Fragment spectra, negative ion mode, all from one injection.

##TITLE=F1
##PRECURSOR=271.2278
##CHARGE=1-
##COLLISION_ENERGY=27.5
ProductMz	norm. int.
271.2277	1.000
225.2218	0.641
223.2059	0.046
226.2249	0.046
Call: Composition C16H31O3-; not identified further. Class: Fatty Acyls. (p = 1.00).

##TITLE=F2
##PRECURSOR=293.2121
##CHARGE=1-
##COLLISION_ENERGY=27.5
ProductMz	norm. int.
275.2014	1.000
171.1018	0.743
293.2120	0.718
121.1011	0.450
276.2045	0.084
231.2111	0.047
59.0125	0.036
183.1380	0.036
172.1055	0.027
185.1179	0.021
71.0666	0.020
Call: Main product ions: 275.2014 C18H27O2-, 231.2111 C17H27-. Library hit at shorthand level: FA 18:3;O | C18H30O3 | [M-H]-. Only the carbons, unsaturation and extra oxygens of the chain are known. Belongs to fatty acid. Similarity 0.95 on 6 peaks.

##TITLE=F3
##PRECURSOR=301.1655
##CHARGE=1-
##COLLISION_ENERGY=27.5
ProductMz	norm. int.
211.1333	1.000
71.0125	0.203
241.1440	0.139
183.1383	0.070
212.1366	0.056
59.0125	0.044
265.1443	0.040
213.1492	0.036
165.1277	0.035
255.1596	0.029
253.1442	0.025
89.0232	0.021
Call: Peaks explained: 265.1443 C15H21O4-, 241.1440 C13H21O4-, 211.1333 C12H19O3-, 183.1383 C11H19O2-. Composition C15H25O6-; not identified further. (p = 1.00).

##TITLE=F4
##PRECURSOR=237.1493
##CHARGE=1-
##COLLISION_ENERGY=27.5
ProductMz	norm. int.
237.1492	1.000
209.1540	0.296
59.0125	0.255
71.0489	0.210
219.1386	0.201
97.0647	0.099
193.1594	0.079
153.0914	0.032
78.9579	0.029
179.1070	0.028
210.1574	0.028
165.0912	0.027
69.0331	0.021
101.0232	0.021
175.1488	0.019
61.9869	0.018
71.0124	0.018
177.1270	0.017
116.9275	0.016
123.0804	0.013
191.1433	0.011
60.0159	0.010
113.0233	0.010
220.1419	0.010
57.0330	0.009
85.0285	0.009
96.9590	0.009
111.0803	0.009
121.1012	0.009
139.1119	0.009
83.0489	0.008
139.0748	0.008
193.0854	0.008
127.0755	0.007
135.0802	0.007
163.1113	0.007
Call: Fragments: 219.1386 C14H19O2-, 209.1540 C13H21O2-, 193.1594 C13H21O-, 179.1070 C11H15O2-, 175.1488 C13H19-, 153.0914 C9H13O2-. C14H21O3-; most likely C14H22O3 as [M-H]-. No structure assigned. (p = 0.99).

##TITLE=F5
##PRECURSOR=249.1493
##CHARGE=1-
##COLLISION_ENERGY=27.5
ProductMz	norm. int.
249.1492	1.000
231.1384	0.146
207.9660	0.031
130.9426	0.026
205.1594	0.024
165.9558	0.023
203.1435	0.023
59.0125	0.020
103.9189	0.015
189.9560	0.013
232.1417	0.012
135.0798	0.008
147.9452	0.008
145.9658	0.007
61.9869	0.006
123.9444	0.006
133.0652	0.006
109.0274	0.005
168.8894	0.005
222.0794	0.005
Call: Fragments: 231.1384 C15H19O2-, 205.1594 C14H21O-, 203.1435 C14H19O-. Composition C15H21O3-; not identified further. Class: Prenol lipids. (p = 0.99).

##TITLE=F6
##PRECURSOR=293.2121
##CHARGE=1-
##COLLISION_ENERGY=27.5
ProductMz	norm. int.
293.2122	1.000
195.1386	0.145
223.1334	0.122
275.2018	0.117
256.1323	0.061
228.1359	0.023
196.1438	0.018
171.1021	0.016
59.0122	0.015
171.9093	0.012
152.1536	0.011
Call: Main product ions: 275.2018 C18H27O2-, 223.1334 C13H19O3-, 195.1386 C12H19O2-, 171.1021 C9H15O3-. Composition C18H29O3-; not identified further. Class: Fatty Acyls. (p = 1.00).

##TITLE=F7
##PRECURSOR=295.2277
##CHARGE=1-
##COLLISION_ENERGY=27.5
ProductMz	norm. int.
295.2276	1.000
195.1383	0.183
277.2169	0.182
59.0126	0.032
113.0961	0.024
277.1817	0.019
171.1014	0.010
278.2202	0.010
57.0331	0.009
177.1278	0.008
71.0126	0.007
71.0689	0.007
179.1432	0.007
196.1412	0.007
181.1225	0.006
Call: Fragments: 277.2169 C18H29O2-, 195.1383 C12H19O2-, 177.1278 C12H17O-. FA 18:2;O, C18H32O3, [M-H]- (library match). (fatty acid). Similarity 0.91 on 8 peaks.

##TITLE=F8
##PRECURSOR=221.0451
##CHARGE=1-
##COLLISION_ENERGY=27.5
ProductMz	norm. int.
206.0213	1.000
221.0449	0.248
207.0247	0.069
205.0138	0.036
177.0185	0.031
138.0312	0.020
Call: C11H9O5-; most likely C11H10O5 as [M-H]-. No structure assigned. (p = 0.91).

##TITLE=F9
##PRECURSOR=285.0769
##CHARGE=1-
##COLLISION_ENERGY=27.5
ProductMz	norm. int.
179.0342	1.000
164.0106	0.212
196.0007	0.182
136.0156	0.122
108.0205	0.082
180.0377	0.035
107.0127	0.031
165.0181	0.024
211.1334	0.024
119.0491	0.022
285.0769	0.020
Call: Composition C16H13O5-; not identified further. (p = 1.00).

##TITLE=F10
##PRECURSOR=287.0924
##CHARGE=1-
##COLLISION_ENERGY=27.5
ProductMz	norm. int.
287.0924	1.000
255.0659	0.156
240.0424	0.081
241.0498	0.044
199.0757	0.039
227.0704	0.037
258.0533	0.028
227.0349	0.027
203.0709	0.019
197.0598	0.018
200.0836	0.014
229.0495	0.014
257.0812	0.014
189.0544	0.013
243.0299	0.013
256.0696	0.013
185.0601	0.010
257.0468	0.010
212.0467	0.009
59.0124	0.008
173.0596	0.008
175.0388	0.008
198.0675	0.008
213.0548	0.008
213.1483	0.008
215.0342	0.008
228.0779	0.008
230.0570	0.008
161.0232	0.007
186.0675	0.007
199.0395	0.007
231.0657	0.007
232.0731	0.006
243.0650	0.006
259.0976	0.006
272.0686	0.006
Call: Assigned ions: 257.0812 C15H13O4-, 255.0659 C15H11O4-, 243.0299 C13H7O5-, 227.0349 C13H7O4-, 203.0709 C12H11O3-, 199.0757 C13H11O2-. Composition C16H15O5-; not identified further. (p = 1.00).

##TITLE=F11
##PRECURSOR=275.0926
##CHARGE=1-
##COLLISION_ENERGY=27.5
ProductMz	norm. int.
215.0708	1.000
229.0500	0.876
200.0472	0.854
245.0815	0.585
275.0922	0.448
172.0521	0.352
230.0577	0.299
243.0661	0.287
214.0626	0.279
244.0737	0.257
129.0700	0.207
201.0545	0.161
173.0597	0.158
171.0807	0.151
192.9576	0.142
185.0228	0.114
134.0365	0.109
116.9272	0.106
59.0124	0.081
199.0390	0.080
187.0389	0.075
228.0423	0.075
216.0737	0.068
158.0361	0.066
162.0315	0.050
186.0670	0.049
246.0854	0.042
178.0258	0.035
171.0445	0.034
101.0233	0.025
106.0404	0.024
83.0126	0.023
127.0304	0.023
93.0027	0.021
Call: Main product ions: 245.0815 C14H13O4-, 243.0661 C14H11O4-, 229.0500 C13H9O4-, 215.0708 C13H11O3-, 171.0807 C12H11O-. Composition C15H15O5-; not identified further. (p = 0.98).

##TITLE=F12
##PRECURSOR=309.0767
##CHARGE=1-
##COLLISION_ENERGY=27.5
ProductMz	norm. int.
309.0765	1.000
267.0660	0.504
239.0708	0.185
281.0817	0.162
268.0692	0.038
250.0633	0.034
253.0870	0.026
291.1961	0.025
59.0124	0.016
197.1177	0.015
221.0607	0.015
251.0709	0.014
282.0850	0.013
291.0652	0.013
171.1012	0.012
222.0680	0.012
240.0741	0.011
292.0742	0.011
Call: Fragment formulas: 281.0817 C17H13O4-, 267.0660 C16H11O4-, 239.0708 C15H11O3-. C18H13O5-; most likely C18H14O5 as [M-H]-. No structure assigned. (p = 0.99).

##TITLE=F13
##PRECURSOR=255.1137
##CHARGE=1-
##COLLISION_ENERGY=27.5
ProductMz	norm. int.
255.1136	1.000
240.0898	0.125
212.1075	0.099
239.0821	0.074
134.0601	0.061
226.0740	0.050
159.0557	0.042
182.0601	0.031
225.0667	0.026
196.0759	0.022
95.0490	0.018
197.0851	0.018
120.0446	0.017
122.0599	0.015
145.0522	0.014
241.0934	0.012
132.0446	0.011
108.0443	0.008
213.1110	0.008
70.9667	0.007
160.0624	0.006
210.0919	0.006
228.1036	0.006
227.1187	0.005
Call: Fragments: 239.0821 C14H11N2O2-, 225.0667 C13H9N2O2-, 212.1075 C14H14NO-, 159.0557 C9H7N2O-. C15H15N2O2-; most likely C15H16N2O2 as [M-H]-. No structure assigned. (p = 0.99).

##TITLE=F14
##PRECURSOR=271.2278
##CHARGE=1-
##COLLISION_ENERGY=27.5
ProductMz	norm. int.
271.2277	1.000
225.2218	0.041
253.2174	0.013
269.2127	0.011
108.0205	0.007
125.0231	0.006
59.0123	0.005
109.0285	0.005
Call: Peaks explained: 253.2174 C16H29O2-, 225.2218 C15H29O-. Composition C16H31O3-; not identified further. Class: Fatty Acyls. (p = 1.00).

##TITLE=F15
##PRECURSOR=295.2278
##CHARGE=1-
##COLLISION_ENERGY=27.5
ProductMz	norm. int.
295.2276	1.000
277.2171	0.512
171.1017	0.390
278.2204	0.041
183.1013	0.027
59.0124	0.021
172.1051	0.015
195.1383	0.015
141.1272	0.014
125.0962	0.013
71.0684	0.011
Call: C18H32O3, seen as [M-H]-: FA 18:2;O. Belongs to fatty acid. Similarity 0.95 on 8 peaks.

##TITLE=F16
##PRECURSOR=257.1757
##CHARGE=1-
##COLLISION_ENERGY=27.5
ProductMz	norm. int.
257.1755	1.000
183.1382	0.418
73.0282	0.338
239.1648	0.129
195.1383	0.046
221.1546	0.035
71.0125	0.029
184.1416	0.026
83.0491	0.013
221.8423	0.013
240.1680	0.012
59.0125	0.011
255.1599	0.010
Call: Fragment formulas: 239.1648 C14H23O3-, 195.1383 C12H19O2-, 183.1382 C11H19O2-. Composition C14H25O4-; not identified further. (p = 1.00).

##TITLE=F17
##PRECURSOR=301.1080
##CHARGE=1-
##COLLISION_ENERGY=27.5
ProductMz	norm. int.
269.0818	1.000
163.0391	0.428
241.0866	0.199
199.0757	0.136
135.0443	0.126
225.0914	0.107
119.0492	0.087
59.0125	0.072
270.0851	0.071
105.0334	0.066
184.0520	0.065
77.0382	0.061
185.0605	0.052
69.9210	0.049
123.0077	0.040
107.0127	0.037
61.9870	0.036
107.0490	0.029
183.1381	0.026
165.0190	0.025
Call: Fragments: 269.0818 C16H13O4-, 241.0866 C15H13O3-, 199.0757 C13H11O2-, 135.0443 C8H7O2-. Composition C17H17O5-; not identified further. (p = 0.99).

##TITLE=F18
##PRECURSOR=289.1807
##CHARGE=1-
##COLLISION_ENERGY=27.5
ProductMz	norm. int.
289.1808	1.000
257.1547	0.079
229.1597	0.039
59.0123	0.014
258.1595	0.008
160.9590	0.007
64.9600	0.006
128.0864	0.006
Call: Main product ions: 257.1547 C17H21O2-, 229.1597 C16H21O-. Composition C18H25O3-; not identified further. (p = 1.00).

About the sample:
Study organism: Hemerocallis fulva
Acquired on: Q Exactive
Data set: Reference metabolome of Hemerocallis fulva, several tissues, redundant spectra removed
